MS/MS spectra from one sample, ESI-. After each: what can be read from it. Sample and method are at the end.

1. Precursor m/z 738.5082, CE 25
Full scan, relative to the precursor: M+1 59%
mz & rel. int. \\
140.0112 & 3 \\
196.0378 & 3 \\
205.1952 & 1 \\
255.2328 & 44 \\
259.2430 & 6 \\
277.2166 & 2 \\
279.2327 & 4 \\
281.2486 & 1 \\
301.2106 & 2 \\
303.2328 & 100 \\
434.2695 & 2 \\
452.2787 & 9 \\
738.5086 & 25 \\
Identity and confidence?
Fragments are those of a phosphatidylethanolamine. Mass fits PE 16:0_20:4, C41H74NO8P, as [M-H]-. RT = 534 s.
Fragment ions: 255.2328 C16H31O2-; 259.2430 C19H31-; 303.2328 C20H31O2-; 452.2787 C21H43NO7P-; 738.5086 precursor

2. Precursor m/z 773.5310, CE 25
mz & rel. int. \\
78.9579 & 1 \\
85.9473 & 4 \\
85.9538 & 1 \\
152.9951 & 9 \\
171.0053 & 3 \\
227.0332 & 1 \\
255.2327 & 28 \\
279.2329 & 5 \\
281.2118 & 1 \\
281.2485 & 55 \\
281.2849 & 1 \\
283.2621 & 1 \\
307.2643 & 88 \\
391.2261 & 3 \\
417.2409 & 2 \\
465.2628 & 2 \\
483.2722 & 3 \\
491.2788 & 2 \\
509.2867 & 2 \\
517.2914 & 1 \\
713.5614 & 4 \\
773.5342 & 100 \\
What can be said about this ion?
Likely formula C42H79O10P ([M-H]-, ion C42H78O10P-). Likely class: Glycerophospholipids. (p = 0.98). RT = 535 s.
Fragment ions: 152.9951 C3H6O5P-; 255.2327 C16H31O2-; 279.2329 C18H31O2-; 281.2485 C18H33O2-; 307.2643 C20H35O2-; 773.5342 precursor

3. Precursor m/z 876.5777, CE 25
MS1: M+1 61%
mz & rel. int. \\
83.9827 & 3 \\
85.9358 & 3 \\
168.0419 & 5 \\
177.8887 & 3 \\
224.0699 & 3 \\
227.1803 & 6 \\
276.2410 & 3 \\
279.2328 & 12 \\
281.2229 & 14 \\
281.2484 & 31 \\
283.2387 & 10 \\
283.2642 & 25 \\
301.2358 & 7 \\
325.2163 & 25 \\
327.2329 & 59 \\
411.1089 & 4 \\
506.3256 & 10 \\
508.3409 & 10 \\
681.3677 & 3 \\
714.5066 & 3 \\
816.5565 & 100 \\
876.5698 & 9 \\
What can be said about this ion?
[M+HCOO]- of PC 18:1_22:6, C48H82NO8P (rule-based lipid annotation). RT = 535 s.
Fragment ions: 227.1803 C17H23-; 279.2328 C18H31O2-; 281.2484 C18H33O2-; 283.2642 C18H35O2-; 325.2163 C22H29O2-; 327.2329 C22H31O2-; 508.3409 C25H51NO7P-; 816.5565 C47H79NO8P- (loss of C2H4O2); 876.5698 precursor

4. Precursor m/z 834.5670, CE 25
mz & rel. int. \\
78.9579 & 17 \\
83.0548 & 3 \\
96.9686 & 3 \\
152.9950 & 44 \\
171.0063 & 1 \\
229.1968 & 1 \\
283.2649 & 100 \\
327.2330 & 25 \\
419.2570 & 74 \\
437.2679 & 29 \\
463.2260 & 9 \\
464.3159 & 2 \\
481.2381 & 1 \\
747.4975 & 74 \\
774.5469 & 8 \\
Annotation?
Likely formula C47H82NO9P ([M-H]-, ion C47H81NO9P-). (p = 0.95). RT = 536 s.
Fragment ions: 152.9950 C3H6O5P-; 283.2649 C18H35O2-; 327.2330 C22H31O2-; 419.2570 C21H40O6P-; 437.2679 C21H42O7P-; 463.2260 C25H36O6P-; 747.4975 C43H72O8P- (loss of C4H9NO)
Structure candidates for C47H82NO9P [M-H]-, most likely first: CCCCCC=CCC=CCC=CCC=CCC=CCCC(=O)OC(COC(=O)CCCCCCCCCCCCCCCCC)COP(=O)(O)OCC(N)C(C)=O (0.48); not listed (0.52)

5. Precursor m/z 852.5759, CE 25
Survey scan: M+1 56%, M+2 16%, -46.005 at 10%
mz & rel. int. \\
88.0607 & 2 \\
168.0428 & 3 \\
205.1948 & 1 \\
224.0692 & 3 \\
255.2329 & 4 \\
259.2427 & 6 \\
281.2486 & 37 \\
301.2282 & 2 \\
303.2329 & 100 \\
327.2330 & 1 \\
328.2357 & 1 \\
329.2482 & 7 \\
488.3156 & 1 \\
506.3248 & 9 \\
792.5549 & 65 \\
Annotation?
Level 3: PC 18:1_20:4 | C46H82NO8P | [M+HCOO]-. Chain lengths come from the fragments; sn-positions and double-bond positions are open. RT = 537 s.
Fragment ions: 259.2427 C19H31-; 281.2486 C18H33O2-; 303.2329 C20H31O2-; 329.2482 C22H33O2-; 506.3248 C25H49NO7P-; 792.5549 C45H79NO8P- (loss of C2H4O2)

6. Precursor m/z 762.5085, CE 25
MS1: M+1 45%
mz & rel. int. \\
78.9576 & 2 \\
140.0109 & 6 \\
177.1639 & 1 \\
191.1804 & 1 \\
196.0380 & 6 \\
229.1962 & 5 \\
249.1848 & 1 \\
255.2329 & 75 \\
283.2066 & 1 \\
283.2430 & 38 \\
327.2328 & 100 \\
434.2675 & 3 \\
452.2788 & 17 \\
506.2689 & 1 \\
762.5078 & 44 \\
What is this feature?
Fragments are those of a phosphatidylethanolamine. Mass fits PE 16:0_22:6, C43H74NO8P, as [M-H]-. RT = 538 s.
Fragment ions: 140.0109 C2H7NO4P-; 196.0380 C5H11NO5P-; 229.1962 C17H25-; 255.2329 C16H31O2-; 283.2430 C21H31-; 327.2328 C22H31O2-; 452.2788 C21H43NO7P-; 762.5078 precursor

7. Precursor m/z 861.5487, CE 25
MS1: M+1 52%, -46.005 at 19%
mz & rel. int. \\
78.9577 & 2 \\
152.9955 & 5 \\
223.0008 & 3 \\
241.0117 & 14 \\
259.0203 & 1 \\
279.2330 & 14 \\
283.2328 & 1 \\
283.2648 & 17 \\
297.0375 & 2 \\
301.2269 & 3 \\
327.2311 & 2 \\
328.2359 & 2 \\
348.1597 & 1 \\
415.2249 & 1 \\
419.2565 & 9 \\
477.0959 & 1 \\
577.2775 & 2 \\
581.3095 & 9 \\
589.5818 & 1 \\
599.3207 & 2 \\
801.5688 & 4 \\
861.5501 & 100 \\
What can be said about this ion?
[M-H]- of PI 18:0_18:2, C45H83O13P (rule-based lipid annotation). Double-bond positions are not determined. RT = 538 s.
Fragment ions: 152.9955 C3H6O5P-; 223.0008 C6H8O7P-; 241.0117 C6H10O8P-; 279.2330 C18H31O2-; 283.2648 C18H35O2-; 297.0375 C9H14O9P-; 327.2311 C15H36O5P-; 415.2249 C21H36O6P-; 419.2565 C21H40O6P-; 577.2775 C27H46O11P-; 581.3095 C27H50O11P-; 599.3207 C27H52O12P-; 861.5501 precursor

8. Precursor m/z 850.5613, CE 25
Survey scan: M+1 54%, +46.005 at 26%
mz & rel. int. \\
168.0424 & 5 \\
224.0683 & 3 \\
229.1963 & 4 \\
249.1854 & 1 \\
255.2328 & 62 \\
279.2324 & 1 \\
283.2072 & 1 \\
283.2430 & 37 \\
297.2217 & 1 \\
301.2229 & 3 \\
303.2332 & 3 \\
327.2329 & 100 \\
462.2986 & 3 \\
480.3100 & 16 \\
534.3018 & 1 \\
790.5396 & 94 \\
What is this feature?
phosphatidylcholine; PC 16:0_22:6; C46H80NO8P; [M+HCOO]-. Chain lengths come from the fragments; sn-positions and double-bond positions are open. RT = 538 s.
Fragment ions: 168.0424 C4H11NO4P-; 229.1963 C17H25-; 255.2328 C16H31O2-; 283.2430 C21H31-; 327.2329 C22H31O2-; 480.3100 C23H47NO7P-; 790.5396 C45H77NO8P- (loss of C2H4O2)

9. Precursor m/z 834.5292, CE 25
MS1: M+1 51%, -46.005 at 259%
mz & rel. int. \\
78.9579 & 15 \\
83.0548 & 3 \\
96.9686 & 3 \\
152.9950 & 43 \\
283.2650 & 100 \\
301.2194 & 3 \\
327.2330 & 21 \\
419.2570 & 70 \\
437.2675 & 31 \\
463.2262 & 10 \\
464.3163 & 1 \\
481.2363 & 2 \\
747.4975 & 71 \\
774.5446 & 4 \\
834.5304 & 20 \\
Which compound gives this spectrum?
Lipid: PS 18:0_22:6 (C46H78NO10P, [M-H]-). RT = 539 s.
Fragment ions: 152.9950 C3H6O5P-; 283.2650 C18H35O2-; 327.2330 C22H31O2-; 419.2570 C21H40O6P-; 437.2675 C21H42O7P-; 463.2262 C25H36O6P-; 747.4975 C43H72O8P- (loss of C3H5NO2); 834.5304 precursor

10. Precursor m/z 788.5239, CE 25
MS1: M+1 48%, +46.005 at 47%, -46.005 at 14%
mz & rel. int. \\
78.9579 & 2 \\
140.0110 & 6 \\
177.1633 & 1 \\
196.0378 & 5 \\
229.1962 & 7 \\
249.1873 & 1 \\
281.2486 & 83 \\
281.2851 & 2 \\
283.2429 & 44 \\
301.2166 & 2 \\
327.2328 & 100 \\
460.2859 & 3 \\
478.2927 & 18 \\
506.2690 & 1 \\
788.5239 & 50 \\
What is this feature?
Lipid: PE 18:1_22:6 (C45H76NO8P, [M-H]-). Chain lengths come from the fragments; sn-positions and double-bond positions are open. RT = 540 s.
Fragment ions: 140.0110 C2H7NO4P-; 196.0378 C5H11NO5P-; 229.1962 C17H25-; 281.2486 C18H33O2-; 283.2429 C21H31-; 327.2328 C22H31O2-; 478.2927 C23H45NO7P-; 788.5239 precursor

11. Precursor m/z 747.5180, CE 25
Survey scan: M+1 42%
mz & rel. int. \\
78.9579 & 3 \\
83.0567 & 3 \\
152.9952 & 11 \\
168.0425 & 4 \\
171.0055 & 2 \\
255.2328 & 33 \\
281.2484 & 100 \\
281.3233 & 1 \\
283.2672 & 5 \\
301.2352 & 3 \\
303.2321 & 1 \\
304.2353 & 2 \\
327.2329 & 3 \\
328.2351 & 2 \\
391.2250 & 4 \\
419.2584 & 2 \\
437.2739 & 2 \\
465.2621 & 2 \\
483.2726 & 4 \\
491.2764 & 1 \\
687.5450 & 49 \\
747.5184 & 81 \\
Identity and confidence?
Head-group and chain ions give phosphatidylglycerol (or its isomer BMP): PG 16:0_18:1, C40H77O10P, [M-H]-. Double-bond positions are not determined. RT = 540 s.
Fragment ions: 152.9952 C3H6O5P-; 255.2328 C16H31O2-; 281.2484 C18H33O2-; 391.2250 C19H36O6P-; 483.2726 C22H44O9P-; 747.5184 precursor

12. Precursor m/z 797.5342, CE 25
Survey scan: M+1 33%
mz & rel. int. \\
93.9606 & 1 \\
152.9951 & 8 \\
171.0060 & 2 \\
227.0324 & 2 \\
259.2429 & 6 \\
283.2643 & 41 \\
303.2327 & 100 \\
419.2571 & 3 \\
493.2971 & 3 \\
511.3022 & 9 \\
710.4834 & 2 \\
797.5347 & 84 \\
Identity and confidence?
phosphatidylglycerol (or its isomer BMP); PG 18:0_20:4; C44H79O10P; [M-H]-. Double-bond positions are not determined. RT = 541 s.
Fragment ions: 152.9951 C3H6O5P-; 259.2429 C19H31-; 283.2643 C18H35O2-; 303.2327 C20H31O2-; 511.3022 C24H48O9P-; 797.5347 precursor

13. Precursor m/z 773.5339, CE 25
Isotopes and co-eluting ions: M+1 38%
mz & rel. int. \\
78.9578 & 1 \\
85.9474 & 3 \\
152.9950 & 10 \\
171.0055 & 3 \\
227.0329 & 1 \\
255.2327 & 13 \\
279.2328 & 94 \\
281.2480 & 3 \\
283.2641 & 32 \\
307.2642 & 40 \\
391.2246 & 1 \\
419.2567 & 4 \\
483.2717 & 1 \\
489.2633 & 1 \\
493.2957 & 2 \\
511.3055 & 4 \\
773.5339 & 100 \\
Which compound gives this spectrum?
Level 3: PG 36:2 | C42H79O10P | [M-H]-. RT = 542 s.
Fragment ions: 152.9950 C3H6O5P-; 255.2327 C16H31O2-; 279.2328 C18H31O2-; 283.2641 C18H35O2-; 307.2642 C20H35O2-; 773.5339 precursor

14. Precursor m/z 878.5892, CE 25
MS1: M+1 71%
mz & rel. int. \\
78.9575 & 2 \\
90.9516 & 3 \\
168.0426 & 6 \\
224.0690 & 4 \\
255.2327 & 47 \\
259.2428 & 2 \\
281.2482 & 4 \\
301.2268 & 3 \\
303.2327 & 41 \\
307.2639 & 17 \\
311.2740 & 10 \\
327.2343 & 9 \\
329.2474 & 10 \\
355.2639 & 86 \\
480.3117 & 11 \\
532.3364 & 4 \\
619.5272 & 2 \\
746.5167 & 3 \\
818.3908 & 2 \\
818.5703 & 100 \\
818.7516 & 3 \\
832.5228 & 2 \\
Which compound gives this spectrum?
phosphatidylcholine; PC 40:6; C48H84NO8P; [M+HCOO]-. Sum composition; the individual chains are not resolved. RT = 542 s.
Fragment ions: 168.0426 C4H11NO4P-; 224.0690 C7H15NO5P-; 255.2327 C16H31O2-; 303.2327 C20H31O2-; 307.2639 C20H35O2-; 311.2740 C23H35-; 329.2474 C22H33O2-; 355.2639 C24H35O2-; 480.3117 C30H42NO4-; 818.5703 C47H81NO8P- (loss of C2H4O2)

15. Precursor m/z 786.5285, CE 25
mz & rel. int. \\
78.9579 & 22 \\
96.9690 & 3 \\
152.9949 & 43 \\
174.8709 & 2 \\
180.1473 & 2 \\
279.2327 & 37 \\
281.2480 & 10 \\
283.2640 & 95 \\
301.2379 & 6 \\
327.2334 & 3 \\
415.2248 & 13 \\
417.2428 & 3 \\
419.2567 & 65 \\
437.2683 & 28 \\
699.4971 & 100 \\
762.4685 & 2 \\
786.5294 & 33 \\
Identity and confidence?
phosphatidylserine; PS 18:0_18:2; C42H78NO10P; [M-H]-. Chain lengths come from the fragments; sn-positions and double-bond positions are open. RT = 542 s.
Fragment ions: 152.9949 C3H6O5P-; 279.2327 C18H31O2-; 281.2480 C18H33O2-; 283.2640 C18H35O2-; 301.2379 C17H33O4-; 415.2248 C21H36O6P-; 419.2567 C21H40O6P-; 437.2683 C21H42O7P-; 699.4971 C39H72O8P- (loss of C3H5NO2); 786.5294 precursor

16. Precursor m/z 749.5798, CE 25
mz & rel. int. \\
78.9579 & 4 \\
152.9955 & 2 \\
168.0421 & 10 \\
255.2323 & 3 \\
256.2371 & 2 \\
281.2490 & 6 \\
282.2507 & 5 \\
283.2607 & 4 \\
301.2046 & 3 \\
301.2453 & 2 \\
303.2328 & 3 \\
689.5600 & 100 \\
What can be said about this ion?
Fragments are those of a sphingomyelin. Mass fits SM 34:0;O2, C39H81N2O6P, as [M+HCOO]-. Only the total of carbons and double bonds is known. RT = 543 s.
Fragment ions: 168.0421 C4H11NO4P-; 281.2490 C18H33O2-; 689.5600 C38H78N2O6P- (loss of C2H4O2)

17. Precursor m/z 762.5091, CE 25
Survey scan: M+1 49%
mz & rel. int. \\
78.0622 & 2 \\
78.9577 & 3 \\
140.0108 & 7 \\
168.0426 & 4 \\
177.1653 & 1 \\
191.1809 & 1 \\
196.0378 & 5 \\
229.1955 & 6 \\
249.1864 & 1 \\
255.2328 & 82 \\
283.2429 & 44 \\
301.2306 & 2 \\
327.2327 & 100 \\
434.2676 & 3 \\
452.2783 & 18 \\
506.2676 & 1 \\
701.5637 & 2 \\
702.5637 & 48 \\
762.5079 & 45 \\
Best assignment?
Fragments are those of a phosphatidylethanolamine. Mass fits PE 16:0_22:6, C43H74NO8P, as [M-H]-. RT = 545 s.
Fragment ions: 140.0108 C2H7NO4P-; 168.0426 C4H11NO4P-; 196.0378 C5H11NO5P-; 229.1955 C17H25-; 255.2328 C16H31O2-; 283.2429 C21H31-; 327.2327 C22H31O2-; 452.2783 C21H43NO7P-; 762.5079 precursor

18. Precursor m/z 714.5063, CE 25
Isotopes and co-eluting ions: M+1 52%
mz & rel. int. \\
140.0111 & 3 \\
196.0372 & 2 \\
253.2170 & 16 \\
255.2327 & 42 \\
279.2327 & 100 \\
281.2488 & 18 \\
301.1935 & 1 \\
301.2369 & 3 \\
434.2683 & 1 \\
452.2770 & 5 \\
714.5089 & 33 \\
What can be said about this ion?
[M-H]- of PE 34:2, C39H74NO8P (rule-based lipid annotation). RT = 546 s.
Fragment ions: 253.2170 C16H29O2-; 255.2327 C16H31O2-; 279.2327 C18H31O2-; 281.2488 C18H33O2-; 452.2770 C21H43NO7P-; 714.5089 precursor

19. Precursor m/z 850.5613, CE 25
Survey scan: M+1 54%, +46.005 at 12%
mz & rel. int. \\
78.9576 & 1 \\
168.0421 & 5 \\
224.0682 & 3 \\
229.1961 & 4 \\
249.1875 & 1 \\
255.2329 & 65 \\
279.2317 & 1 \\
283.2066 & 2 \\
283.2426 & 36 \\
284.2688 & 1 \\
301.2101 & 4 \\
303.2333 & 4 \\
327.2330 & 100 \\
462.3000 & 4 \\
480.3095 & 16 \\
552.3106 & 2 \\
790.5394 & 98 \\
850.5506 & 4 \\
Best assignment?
Fragments are those of a phosphatidylcholine. Mass fits PC 16:0_22:6, C46H80NO8P, as [M+HCOO]-. Chain lengths come from the fragments; sn-positions and double-bond positions are open. RT = 546 s.
Fragment ions: 168.0421 C4H11NO4P-; 229.1961 C17H25-; 255.2329 C16H31O2-; 283.2426 C21H31-; 327.2330 C22H31O2-; 480.3095 C23H47NO7P-; 790.5394 C45H77NO8P- (loss of C2H4O2); 850.5506 precursor

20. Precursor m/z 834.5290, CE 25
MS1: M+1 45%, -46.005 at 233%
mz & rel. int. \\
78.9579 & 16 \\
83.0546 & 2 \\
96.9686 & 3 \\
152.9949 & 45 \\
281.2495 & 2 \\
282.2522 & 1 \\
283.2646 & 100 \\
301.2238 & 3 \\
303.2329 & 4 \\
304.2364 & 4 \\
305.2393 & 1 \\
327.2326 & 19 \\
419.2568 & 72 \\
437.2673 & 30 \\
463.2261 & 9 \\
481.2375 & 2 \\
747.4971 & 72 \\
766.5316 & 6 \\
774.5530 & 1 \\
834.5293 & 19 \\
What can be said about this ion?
Level 3: PS 18:0_22:6 | C46H78NO10P | [M-H]-. RT = 547 s.
Fragment ions: 152.9949 C3H6O5P-; 283.2646 C18H35O2-; 327.2326 C22H31O2-; 419.2568 C21H40O6P-; 437.2673 C21H42O7P-; 463.2261 C25H36O6P-; 747.4971 C43H72O8P- (loss of C3H5NO2); 834.5293 precursor

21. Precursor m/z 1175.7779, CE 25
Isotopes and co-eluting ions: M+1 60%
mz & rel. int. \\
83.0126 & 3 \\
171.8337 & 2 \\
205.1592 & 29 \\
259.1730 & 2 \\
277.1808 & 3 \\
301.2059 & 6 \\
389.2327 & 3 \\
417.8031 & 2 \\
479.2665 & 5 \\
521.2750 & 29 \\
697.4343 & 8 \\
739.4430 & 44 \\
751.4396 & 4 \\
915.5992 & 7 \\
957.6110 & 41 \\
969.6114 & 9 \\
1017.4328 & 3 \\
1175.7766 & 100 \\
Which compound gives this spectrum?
Tentative: Antioxidant 1010 (C73H108O12, [M-H]-), CC(C)(C)c1cc(CCC(=O)OCC(COC(=O)CCc2cc(C(C)(C)C)c(O)c(C(C)(C)C)c2)(COC(=O)CCc2cc(C(C)(C)C)c(O)c(C(C)(C)C)c2)COC(=O)CCc2cc(C(C)(C)C)c(O)c(C(C)(C)C)c2)cc(C(C)(C)C)c1O, or a close isomer. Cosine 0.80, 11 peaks. RT = 547 s.
Fragment ions: 205.1592 C14H21O-; 277.1808 C17H25O3-; 389.2327 C23H33O5-; 739.4430 C43H63O10-; 915.5992 C56H83O10-; 957.6110 C58H85O11-; 969.6114 C59H85O11-; 1175.7766 precursor

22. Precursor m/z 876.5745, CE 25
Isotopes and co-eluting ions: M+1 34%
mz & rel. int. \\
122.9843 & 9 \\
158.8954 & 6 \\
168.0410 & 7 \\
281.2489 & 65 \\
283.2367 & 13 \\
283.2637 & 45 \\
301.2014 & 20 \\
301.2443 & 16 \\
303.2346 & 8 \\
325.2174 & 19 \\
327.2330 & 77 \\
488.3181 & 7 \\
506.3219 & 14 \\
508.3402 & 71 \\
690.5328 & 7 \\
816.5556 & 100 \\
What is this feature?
Lipid: PC 18:1_22:6 (C48H82NO8P, [M+HCOO]-). Double-bond positions are not determined. RT = 548 s.
Fragment ions: 122.9843 C2H4O4P-; 281.2489 C18H33O2-; 283.2637 C18H35O2-; 301.2014 C16H29O5-; 325.2174 C22H29O2-; 327.2330 C22H31O2-; 508.3402 C25H51NO7P-; 690.5328 C41H72NO7-; 816.5556 C47H79NO8P- (loss of C2H4O2)

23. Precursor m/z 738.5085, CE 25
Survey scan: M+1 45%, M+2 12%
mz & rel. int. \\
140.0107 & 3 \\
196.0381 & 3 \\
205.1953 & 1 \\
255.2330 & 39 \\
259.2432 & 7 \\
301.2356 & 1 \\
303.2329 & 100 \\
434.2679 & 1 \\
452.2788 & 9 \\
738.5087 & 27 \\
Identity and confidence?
phosphatidylethanolamine; PE 16:0_20:4; C41H74NO8P; [M-H]-. Chain lengths come from the fragments; sn-positions and double-bond positions are open. RT = 548 s.
Fragment ions: 255.2330 C16H31O2-; 259.2432 C19H31-; 303.2329 C20H31O2-; 452.2788 C21H43NO7P-; 738.5087 precursor

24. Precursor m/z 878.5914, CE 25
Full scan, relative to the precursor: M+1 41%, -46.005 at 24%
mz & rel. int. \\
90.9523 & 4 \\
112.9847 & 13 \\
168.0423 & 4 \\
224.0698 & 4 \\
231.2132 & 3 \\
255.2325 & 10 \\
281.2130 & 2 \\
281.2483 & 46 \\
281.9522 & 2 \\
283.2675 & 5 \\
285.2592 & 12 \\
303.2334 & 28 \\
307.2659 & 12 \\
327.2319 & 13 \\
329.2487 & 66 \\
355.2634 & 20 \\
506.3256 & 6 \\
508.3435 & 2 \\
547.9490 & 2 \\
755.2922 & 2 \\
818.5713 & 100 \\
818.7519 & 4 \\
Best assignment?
Lipid: PC 18:1_22:5 (C48H84NO8P, [M+HCOO]-). Double-bond positions are not determined. RT = 549 s.
Fragment ions: 224.0698 C7H15NO5P-; 255.2325 C16H31O2-; 281.2483 C18H33O2-; 285.2592 C21H33-; 303.2334 C20H31O2-; 327.2319 C22H31O2-; 329.2487 C22H33O2-; 355.2634 C24H35O2-; 506.3256 C25H49NO7P-; 818.5713 C47H81NO8P- (loss of C2H4O2)

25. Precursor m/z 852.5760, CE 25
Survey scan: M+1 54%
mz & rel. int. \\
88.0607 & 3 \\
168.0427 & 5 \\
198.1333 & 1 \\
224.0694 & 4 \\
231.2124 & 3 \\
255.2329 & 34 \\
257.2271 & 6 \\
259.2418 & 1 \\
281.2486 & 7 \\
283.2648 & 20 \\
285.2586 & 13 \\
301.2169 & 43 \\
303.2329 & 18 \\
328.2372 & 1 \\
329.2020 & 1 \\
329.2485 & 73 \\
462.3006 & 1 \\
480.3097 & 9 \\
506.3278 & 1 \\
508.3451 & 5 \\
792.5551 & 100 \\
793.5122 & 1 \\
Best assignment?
[M+HCOO]- of PC 38:5, C46H82NO8P (rule-based lipid annotation). RT = 550 s.
Fragment ions: 168.0427 C4H11NO4P-; 255.2329 C16H31O2-; 257.2271 C19H29-; 281.2486 C18H33O2-; 283.2648 C18H35O2-; 285.2586 C21H33-; 301.2169 C20H29O2-; 303.2329 C20H31O2-; 329.2485 C22H33O2-; 480.3097 C23H47NO7P-; 792.5551 C45H79NO8P- (loss of C2H4O2)

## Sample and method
Source: Mus musculus
Instrument: Thermo Q Exactive Plus Orbitrap
Time: 3 h NAC
Material: liver
Method: negative mode, reversed phase C18
Treatment: 24 h fasting then N-acetylcysteine
Genotype: wild type
Sample: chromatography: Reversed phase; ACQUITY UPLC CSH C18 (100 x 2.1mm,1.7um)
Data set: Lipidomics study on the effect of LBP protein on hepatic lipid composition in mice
